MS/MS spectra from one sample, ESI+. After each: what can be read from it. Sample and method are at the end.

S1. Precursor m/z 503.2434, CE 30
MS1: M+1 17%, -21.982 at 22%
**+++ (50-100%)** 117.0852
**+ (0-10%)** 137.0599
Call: Not annotated. RT = 282 s

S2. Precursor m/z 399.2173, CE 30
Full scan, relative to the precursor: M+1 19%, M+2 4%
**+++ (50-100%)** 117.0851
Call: Unassigned. RT = 284 s

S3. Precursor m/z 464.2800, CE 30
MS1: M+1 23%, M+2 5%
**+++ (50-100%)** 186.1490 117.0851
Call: No annotation. RT = 284 s

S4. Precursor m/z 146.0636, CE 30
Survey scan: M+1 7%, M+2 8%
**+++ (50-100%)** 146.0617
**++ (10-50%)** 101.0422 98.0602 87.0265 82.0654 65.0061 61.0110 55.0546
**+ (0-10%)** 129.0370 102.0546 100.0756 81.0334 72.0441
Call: No confident match or formula. RT = 285 s

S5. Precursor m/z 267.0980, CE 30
**+++ (50-100%)** 150.0552 [C8H8NO2+]
**+ (0-10%)** 267.0982 [precursor]
Call: Likely formula C12H14N2O5 ([M+H]+, ion C12H15N2O5+). (p = 0.98). RT = 286 s.
Chance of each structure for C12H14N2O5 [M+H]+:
- O=C(O)CCC(=O)NC(Cc1ccncc1)C(=O)O (in silico): 0.16
- something else: 0.84

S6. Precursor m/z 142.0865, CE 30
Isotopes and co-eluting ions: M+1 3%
**+++ (50-100%)** 142.0865 [precursor] 96.0809 [C6H10N+ (CH2O2 lost)]
**++ (10-50%)** 68.0497 [C4H6N+ (C3H6O2 lost)]
**+ (0-10%)** 124.0392 70.0652 [C4H8N+ (C3H4O2 lost)]
Call: Composition C7H12NO2+; not identified further. (p = 1.00). RT = 287 s

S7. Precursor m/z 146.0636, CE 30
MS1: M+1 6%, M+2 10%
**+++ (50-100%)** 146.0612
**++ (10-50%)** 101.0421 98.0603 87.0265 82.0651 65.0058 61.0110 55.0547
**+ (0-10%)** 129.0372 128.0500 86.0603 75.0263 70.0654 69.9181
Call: Unassigned. RT = 288 s

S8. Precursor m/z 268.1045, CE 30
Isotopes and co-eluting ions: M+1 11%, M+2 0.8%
**+++ (50-100%)** 136.0620 [C5H6N5+ protonated adenine]
**++ (10-50%)** 268.1045 [precursor]
Call: Best structure, with high confidence: Adenosine, Nc1ncnc2c1ncn2C1OC(CO)C(O)C1O (C10H13N5O4, [M+H]+). Likely class: Purine nucleosides. (p = 0.90). RT = 289 s.
Chance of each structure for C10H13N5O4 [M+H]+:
- Adenosine, Nc1ncnc2c1ncn2C1OC(CO)C(O)C1O: 0.90
- something else: 0.10

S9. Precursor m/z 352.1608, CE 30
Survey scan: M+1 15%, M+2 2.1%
**+++ (50-100%)** 155.0704 [C8H11O3+]
**++ (10-50%)** 123.0442 [C7H7O2+] 95.0493 [C6H7O+]
**+ (0-10%)** 173.0819 [C8H13O4+] 85.0285 [C4H5O2+] 67.0545 [C5H7+]
Call: Composition C14H26NO9+; not identified further. (p = 1.00). RT = 289 s

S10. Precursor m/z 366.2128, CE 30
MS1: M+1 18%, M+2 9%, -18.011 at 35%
**+++ (50-100%)** 97.0650 [C6H9O+]
**++ (10-50%)** 204.1245 169.1229 [C10H17O2+] 151.1120 [C10H15O+] 136.0617 123.1170 [C9H15+] 121.1015 [C9H13+] 109.1013 [C8H13+] 85.0286 [C4H5O2+] 71.0493 [C4H7O+] 69.0702 [C5H9+]
**+ (0-10%)** 204.1429 204.0639 145.0495 [C6H9O4+] 139.1120 [C9H15O+] 133.1011 [C10H13+] 127.0388 [C6H7O3+] 107.0855 [C8H11+]
Call: Likely formula C16H28O8 ([M+NH4]+, ion C16H32NO8+). (p = 0.97). RT = 289 s

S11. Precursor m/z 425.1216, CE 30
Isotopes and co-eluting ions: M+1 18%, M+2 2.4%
**+++ (50-100%)** 425.1213 [precursor]
**++ (10-50%)** 263.0684 [C12H16KO4+]
**+ (0-10%)** 332.8175 202.1714 129.0651
Call: Likely formula C18H26O9 ([M+K]+, ion C18H26KO9+). Another ion of the same compound would help confirm this. (p = 0.93). RT = 291 s

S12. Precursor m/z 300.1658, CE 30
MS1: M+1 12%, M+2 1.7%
**+++ (50-100%)** 121.0861 [C5H13O3+]
**++ (10-50%)** 103.0755 [C5H11O2+] 89.0599 [C4H9O2+] 59.0495 [C3H7O+]
**+ (0-10%)** 85.0287 [C4H5O2+]
Call: Composition C11H26NO8+; not identified further. (p = 1.00). RT = 291 s

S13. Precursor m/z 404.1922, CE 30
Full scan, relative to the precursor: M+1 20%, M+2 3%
**+++ (50-100%)** 225.1123 [C12H17O4+] 161.0962 [C11H13O+]
**++ (10-50%)** 207.1018 [C12H15O3+] 189.0912 [C12H13O2+] 179.1068 [C11H15O2+] 163.1121 [C11H15O+] 133.1013 [C10H13+] 111.0806 [C7H11O+] 99.0442 [C5H7O2+] 81.0700 [C6H9+]
**+ (0-10%)** 151.1122 [C10H15O+] 137.0600 [C8H9O2+] 107.0855 [C8H11+] 105.0699 [C8H9+] 97.0287 [C5H5O2+] 93.0700 [C7H9+] 85.0285 [C4H5O2+] 71.0493 [C4H7O+]
Call: Likely formula C18H26O9 ([M+NH4]+, ion C18H30NO9+). (p = 1.00). RT = 291 s

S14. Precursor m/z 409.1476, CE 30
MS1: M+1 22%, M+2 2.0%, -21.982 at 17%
**+++ (50-100%)** 247.0944 [C12H16NaO4+]
**++ (10-50%)** 409.1464 [precursor]
Call: Likely formula C18H26O9 ([M+Na]+, ion C18H26NaO9+). (p = 0.99). RT = 292 s

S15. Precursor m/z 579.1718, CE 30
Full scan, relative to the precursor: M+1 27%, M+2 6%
**+++ (50-100%)** 287.0553 [C15H11O6+]
**++ (10-50%)** 433.1134 [C21H21O10+] 85.0285 [C4H5O2+] 71.0493 [C4H7O+]
**+ (0-10%)** 129.0548 [C6H9O3+] 71.0857 57.0703
Call: Putatively Kaempferitrin (C27H30O14, [M+H]+): CC1OC(Oc2cc(O)c3c(=O)c(OC4OC(C)C(O)C(O)C4O)c(-c4ccc(O)cc4)oc3c2)C(O)C(O)C1O Stereochemistry is not determined. (Phenylpropanoids and polyketides / Flavonoids). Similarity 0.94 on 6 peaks. RT = 293 s

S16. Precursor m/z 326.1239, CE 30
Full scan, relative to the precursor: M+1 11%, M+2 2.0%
**+++ (50-100%)** 207.0655 [C11H11O4+]
**++ (10-50%)** 175.0392 [C10H7O3+]
**+ (0-10%)** 147.0443 [C9H7O2+] 146.1260 145.1227 119.0493 [C8H7O+] 84.0890 83.0857 [C6H11+]
Call: Composition C15H20NO7+; not identified further. (p = 1.00). RT = 293 s

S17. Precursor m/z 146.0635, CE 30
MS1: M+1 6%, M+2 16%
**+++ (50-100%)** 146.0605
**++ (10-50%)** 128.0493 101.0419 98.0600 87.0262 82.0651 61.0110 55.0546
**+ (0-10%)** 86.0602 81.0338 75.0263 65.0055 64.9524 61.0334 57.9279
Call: No confident match or formula. RT = 295 s

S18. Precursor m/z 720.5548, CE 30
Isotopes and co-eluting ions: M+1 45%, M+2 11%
**+++ (50-100%)** 579.5351 [C37H71O4+]
**++ (10-50%)** 95.0857 [C7H11+] 85.1013 [C6H13+] 71.0857 [C5H11+] 57.0703 [C4H9+]
**+ (0-10%)** 327.2895 296.2949 [C19H38NO+] 253.2527 [C17H33O+] 123.1169 109.1014 [C8H13+] 97.1013 [C7H13+] 83.0857 [C6H11+] 81.0700 [C6H9+] 69.0700 67.0544 [C5H7+]
Call: PE 34:0, C39H78NO8P, [M+H]+; phosphatidylethanolamine by its class-specific fragments. Only the total of carbons and double bonds is known. RT = 296 s

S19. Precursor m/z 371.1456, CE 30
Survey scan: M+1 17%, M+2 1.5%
**+++ (50-100%)** 192.0657 [C10H10NO3+] 146.0602 [C9H8NO+]
**++ (10-50%)** 174.0552 [C10H8NO2+]
**+ (0-10%)** 268.2639 165.1278 [C11H17O+]
Call: Likely formula C16H19NO8 ([M+NH4]+, ion C16H23N2O8+). (p = 0.99). RT = 297 s.
Chance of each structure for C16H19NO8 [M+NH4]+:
- 2-oxindole-3-acetyl-glucose, O=C(CC1C(=O)Nc2ccccc21)OC1OC(CO)C(O)C(O)C1O: 0.35
- O=C(O)Cc1cn(OC2OC(CO)C(O)C(O)C2O)c2ccccc12: 0.03
- O=C(O)CC1C(=O)N(C2OC(CO)C(O)C(O)C2O)c2ccccc21: 0.03
- something else: 0.59

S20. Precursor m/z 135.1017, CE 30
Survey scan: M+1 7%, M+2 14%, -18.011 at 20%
**+++ (50-100%)** 59.0495 [C3H7O+ (C3H8O2 lost)]
**++ (10-50%)** 107.0860 93.0702
**+ (0-10%)** 89.0758 79.0546
Call: Likely formula C6H14O3 ([M+H]+, ion C6H15O3+). Likely class: Organooxygen compounds. (p = 0.99). RT = 297 s.
Chance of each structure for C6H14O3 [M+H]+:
- Diglyme, COCCOCCOC: 0.30
- poly(propylene glycol) macromolecule, CC(O)COC(C)CO: 0.05
- 2-(1-hydroxypropan-2-yloxy)propan-1-ol, CC(CO)OC(C)CO: 0.04
- 1,1'-oxydi-2-propanol, CC(O)COCC(C)O: 0.04
- something else: 0.57

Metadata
Sample origin: Arabidopsis thaliana
Mass spectrometer: Thermo Q Exactive HF hybrid Orbitrap
Material: plant tissue
Method: HILIC amide, positive mode
Project: Arabidopsis Nit1 knockout metabolomics
